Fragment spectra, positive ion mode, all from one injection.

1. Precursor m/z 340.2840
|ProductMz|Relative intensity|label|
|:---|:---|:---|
|340.284|1.000|C20H38NO3+ precursor|
|60.045|0.137|C2H6NO+|
|298.274|0.105|C18H36NO2+ (C2H2O lost)|
|263.237|0.065|C18H31O+ (C2H7NO2 lost)|
|280.263|0.036|C18H34NO+ (C2H4O2 lost)|
|322.273|0.036|C20H36NO2+ (H2O lost)|
|83.085|0.036|C6H11+|
|97.101|0.036|C7H13+|
|69.070|0.031|C5H9+|
|245.226|0.030|C18H29+ (C2H9NO3 lost)|
|142.159|0.030|C9H20N+|
|81.070|0.027|C6H9+|
|57.070|0.022|C4H9+|
|95.085|0.022|C7H11+|
|92.083|0.020||
|135.117|0.019|C10H15+|
|133.101|0.016|C10H13+|
|109.101|0.014|C8H13+|
Interpretation: Likely formula C20H37NO3 ([M+H]+, ion C20H38NO3+). Likely class: Fatty Acyls. Retention 15.1 min.

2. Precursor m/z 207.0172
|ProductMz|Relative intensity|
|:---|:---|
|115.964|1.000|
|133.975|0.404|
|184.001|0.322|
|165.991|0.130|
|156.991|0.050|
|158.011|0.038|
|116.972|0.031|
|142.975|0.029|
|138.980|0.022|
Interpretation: No confident match or formula. Retention 15.0 min.

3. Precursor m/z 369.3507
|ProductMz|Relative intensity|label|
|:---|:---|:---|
|369.351|1.000|C27H45+ precursor|
|147.117|0.273|C11H15+|
|161.133|0.247|C12H17+|
|135.117|0.210|C10H15+|
|109.101|0.154|C8H13+|
|184.073|0.154||
|95.086|0.127|C7H11+|
|123.117|0.104|C9H15+|
|215.179|0.096|C16H23+|
|81.070|0.096|C6H9+|
|149.132|0.095|C11H17+|
|243.211|0.088|C18H27+|
|97.101|0.087|C7H13+|
|175.148|0.084|C13H19+|
|83.085|0.082|C6H11+|
|189.164|0.074|C14H21+|
|257.226|0.070|C19H29+|
|121.101|0.064|C9H13+|
Interpretation: Level 4: C27H45+. Retention 17.7 min.

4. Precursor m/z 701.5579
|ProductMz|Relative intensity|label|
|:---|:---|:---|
|701.558|1.000|C39H78N2O6P+ precursor|
|642.485|0.991|C36H69NO6P+ (C3H9N lost)|
|184.073|0.491|C5H15NO4P+|
|86.096|0.375|C5H12N+|
|104.107|0.237|C5H14NO+|
|518.492|0.143|C34H64NO2+|
|280.263|0.138|C18H34NO+|
|77.950|0.063||
|72.081|0.048|C4H10N+|
|262.252|0.034||
|263.237|0.029||
|256.263|0.026||
|500.482|0.026||
|68.050|0.026||
Interpretation: Lipid SM 34:2;O2 (C39H77N2O6P, [M+H]+); chains and positions are not fixed. Retention 14.6 min.

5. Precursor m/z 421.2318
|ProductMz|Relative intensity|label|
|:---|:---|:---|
|421.232|1.000|C18H39NaO7P+ precursor|
|321.143|0.247|C12H27NaO6P+|
|146.982|0.183|C2H5NaO4P+|
|221.055|0.075|C6H15NaO5P+|
|203.045|0.048|C6H13NaO4P+|
|184.073|0.042|C9H12O4+•|
|321.106|0.013||
|358.248|0.010||
|92.078|0.010||
|95.085|0.009||
|143.907|0.008||
|394.434|0.008||
|259.845|0.008||
|345.974|0.007||
|203.893|0.007||
|158.951|0.007||
Interpretation: Likely formula C18H39O7P ([M+Na]+, ion C18H39NaO7P+). Likely class: Organic phosphoric acids and derivatives. Retention 14.6 min.
Structure candidates for C18H39O7P [M+Na]+, most likely first: Tri(butoxyethyl)phosphate, CCCCOCCOP(=O)(OCCOCCCC)OCCOCCCC 17%; not listed 83%

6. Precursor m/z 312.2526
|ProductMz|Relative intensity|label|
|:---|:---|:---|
|312.253|1.000|C18H34NO3+ precursor|
|60.045|0.145|C2H6NO+|
|270.242|0.106|C16H32NO2+ (C2H2O lost)|
|235.206|0.092|C16H27O+ (C2H7NO2 lost)|
|92.079|0.068||
|97.101|0.058|C7H13+|
|252.232|0.055|C16H30NO+ (C2H4O2 lost)|
|217.195|0.052|C16H25+ (C2H9NO3 lost)|
|95.086|0.049|C7H11+|
|83.085|0.044|C6H11+|
|294.242|0.040|C18H32NO2+ (H2O lost)|
|185.031|0.038||
|81.070|0.038|C6H9+|
|309.700|0.038||
|82.972|0.031||
Interpretation: Composition C18H34NO3+; not identified further. Retention 14.6 min.

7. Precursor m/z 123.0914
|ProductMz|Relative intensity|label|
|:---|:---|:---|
|123.092|1.000|C7H11N2+ precursor|
|82.053|0.108||
|54.034|0.022|C3H4N+ (C4H7N lost)|
|96.080|0.016|C6H10N+ (HCN lost)|
|51.997|0.015||
Interpretation: Likely formula C7H10N2 ([M+H]+, ion C7H11N2+). Retention 16.0 min.
Structure candidates for C7H10N2 [M+H]+, most likely first: 2,3,5-Trimethylpyrazine, Cc1cnc(C)c(C)n1 32%; 2-methyl-2-prop-2-enylimidazole, C=CCC1(C)N=CC=N1 8%; not listed 60%

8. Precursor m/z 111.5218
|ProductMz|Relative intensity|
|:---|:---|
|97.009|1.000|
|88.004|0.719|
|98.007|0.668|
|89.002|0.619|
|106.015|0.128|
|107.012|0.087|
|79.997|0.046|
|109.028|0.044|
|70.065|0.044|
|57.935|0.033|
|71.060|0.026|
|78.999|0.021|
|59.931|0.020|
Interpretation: Not annotated. Retention 15.9 min.

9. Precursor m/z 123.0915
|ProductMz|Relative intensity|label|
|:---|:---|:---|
|123.092|1.000|C7H11N2+ precursor|
|82.052|0.184||
|72.937|0.038||
|80.050|0.032|C5H6N+ (C2H5N lost)|
|82.065|0.028|C5H8N+ (C2H3N lost)|
|81.070|0.020|C6H9+ (CH2N2 lost)|
|90.948|0.017||
|75.988|0.015||
Interpretation: Likely formula C7H10N2 ([M+H]+, ion C7H11N2+). Retention 14.3 min.

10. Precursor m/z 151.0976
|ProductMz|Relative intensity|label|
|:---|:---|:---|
|151.098|1.000|C7H11N4+ precursor|
|111.079|0.420||
|110.071|0.243|C5H8N3+ (C2H3N lost)|
|124.087|0.195|C6H10N3+ (HCN lost)|
|134.071|0.100|C7H8N3+ (NH3 lost)|
|92.080|0.097||
|137.075|0.068||
|84.049|0.061||
|53.073|0.047||
Interpretation: Composition C7H11N4+; not identified further. Retention 16.0 min.

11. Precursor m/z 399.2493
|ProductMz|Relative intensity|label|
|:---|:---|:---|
|199.073|1.000|C6H16O5P+|
|57.070|0.529|C4H9+ (*CCCC)|
|101.096|0.524|C6H13O+ (*CCOCCCC)|
|299.161|0.396|C12H28O6P+ (*OP(=O)(OCCOCCCC)OCCOCCCC)|
|83.085|0.282|C6H11+|
|363.269|0.256||
|55.055|0.168|C4H7+|
|143.010|0.131|C2H8O5P+|
|184.074|0.129|C9H12O4+•|
|98.984|0.095|H4O4P+|
|341.288|0.094||
|399.250|0.075|C18H40O7P+ precursor|
|125.000|0.049|C2H6O4P+|
|59.049|0.048|C3H7O+|
|225.088|0.026||
|243.098|0.024||
|87.081|0.021||
|264.268|0.021||
Interpretation: Tri(butoxyethyl)phosphate, CCCCOCCOP(=O)(OCCOCCCC)OCCOCCCC; C18H39O7P, [M+H]+. No standard was run. Likely class: Organic phosphoric acids and derivatives. Retention 14.6 min.
Structure candidates for C18H39O7P [M+H]+, most likely first: Tri(butoxyethyl)phosphate, CCCCOCCOP(=O)(OCCOCCCC)OCCOCCCC 96%; not listed 4%

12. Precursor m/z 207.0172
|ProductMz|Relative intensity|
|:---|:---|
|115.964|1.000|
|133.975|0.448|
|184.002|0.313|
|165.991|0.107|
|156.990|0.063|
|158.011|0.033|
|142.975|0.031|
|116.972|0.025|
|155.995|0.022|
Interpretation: Not annotated. Retention 17.2 min.

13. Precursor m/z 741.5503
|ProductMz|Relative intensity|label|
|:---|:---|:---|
|558.485|1.000|C34H65NNaO3+|
|682.477|0.392|C36H70NNaO7P+ (C3H9N lost)|
|741.553|0.304|C39H79N2NaO7P+ precursor|
|86.096|0.205|C5H12N+|
|146.982|0.082|C2H5NaO4P+|
|705.583|0.061||
|528.474|0.059|C33H63NNaO2+|
|62.054|0.057||
|321.240|0.037||
|703.557|0.023||
Interpretation: Likely formula C39H79N2O7P ([M+Na]+, ion C39H79N2NaO7P+). Likely class: Sphingolipids. Retention 18.0 min.

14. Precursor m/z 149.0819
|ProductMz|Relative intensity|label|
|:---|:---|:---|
|149.082|1.000|C7H9N4+ precursor|
|122.071|0.249|C6H8N3+ (HCN lost)|
|108.068|0.159|C6H8N2+•|
|67.029|0.138|C3H3N2+ (C4H6N2 lost)|
|108.056|0.131|C5H6N3+ (C2H3N lost)|
|56.908|0.051||
Interpretation: Composition C7H9N4+; not identified further. Retention 16.6 min.

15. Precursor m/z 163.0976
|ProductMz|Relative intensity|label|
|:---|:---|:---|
|163.098|1.000|C8H11N4+ precursor|
|122.071|0.434|C6H8N3+ (C2H3N lost)|
|81.045|0.367|C4H5N2+ (C4H6N2 lost)|
|54.034|0.213|C3H4N+|
|136.087|0.143|C7H10N3+ (HCN lost)|
|123.079|0.103|C6H9N3+•|
|56.905|0.063||
|95.060|0.063|C5H7N2+ (C3H4N2 lost)|
|156.912|0.061||
|153.148|0.058||
|90.081|0.055||
|127.029|0.054||
|89.081|0.051||
|58.996|0.048||
Interpretation: Composition C8H11N4+; not identified further. Retention 14.5 min.

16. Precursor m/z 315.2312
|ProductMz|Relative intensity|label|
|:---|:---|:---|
|315.232|1.000|C21H31O2+ precursor|
|97.065|0.538|C6H9O+|
|109.065|0.375|C7H9O+|
|297.222|0.114|C21H29O+ (H2O lost)|
|92.079|0.044||
|123.080|0.043|C8H11O+|
|279.210|0.032|C21H27+ (2 H2O lost)|
|255.210|0.029||
|189.127|0.029||
|177.032|0.026||
|95.086|0.023||
|109.102|0.021||
Interpretation: [M+H]+ of progesterone (C21H30O2); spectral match. CC(=O)C1CCC2C3CCC4=CC(=O)CCC4(C)C3CCC12C Could also be CC(=O)C1CCC2C3CC=C4CC(=O)CCC4(C)C3CCC12C. Class: Steroids and steroid derivatives. Retention 14.5 min.

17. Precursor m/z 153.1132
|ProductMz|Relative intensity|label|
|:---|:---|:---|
|153.113|1.000|C7H13N4+ precursor|
|112.087|0.292|C5H10N3+ (C2H3N lost)|
|136.087|0.177|C7H10N3+ (NH3 lost)|
|98.007|0.115||
|111.091|0.100|C6H11N2+ (CH2N2 lost)|
|126.102|0.078|C6H12N3+ (HCN lost)|
|109.076|0.072|C6H9N2+ (CH4N2 lost)|
|95.060|0.068|C5H7N2+ (C2H6N2 lost)|
|70.065|0.065|C4H8N+ (C3H5N3 lost)|
|110.072|0.059|C5H8N3+ (C2H5N lost)|
Interpretation: Composition C7H13N4+; not identified further. Retention 14.8 min.

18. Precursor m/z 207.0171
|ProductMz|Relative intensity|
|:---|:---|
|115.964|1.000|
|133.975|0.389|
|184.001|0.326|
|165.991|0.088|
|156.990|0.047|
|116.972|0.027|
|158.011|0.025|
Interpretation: No annotation. Retention 16.3 min.

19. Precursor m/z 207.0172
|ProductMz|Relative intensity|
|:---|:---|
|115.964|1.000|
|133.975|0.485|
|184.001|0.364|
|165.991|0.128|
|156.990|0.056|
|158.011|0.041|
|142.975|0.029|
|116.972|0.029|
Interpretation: Unknown. Retention 17.1 min.

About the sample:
Source: Homo sapiens
This injection: method: LC-MS/MS positive, data-dependent MS2 setting IE0; material: cord serum
Data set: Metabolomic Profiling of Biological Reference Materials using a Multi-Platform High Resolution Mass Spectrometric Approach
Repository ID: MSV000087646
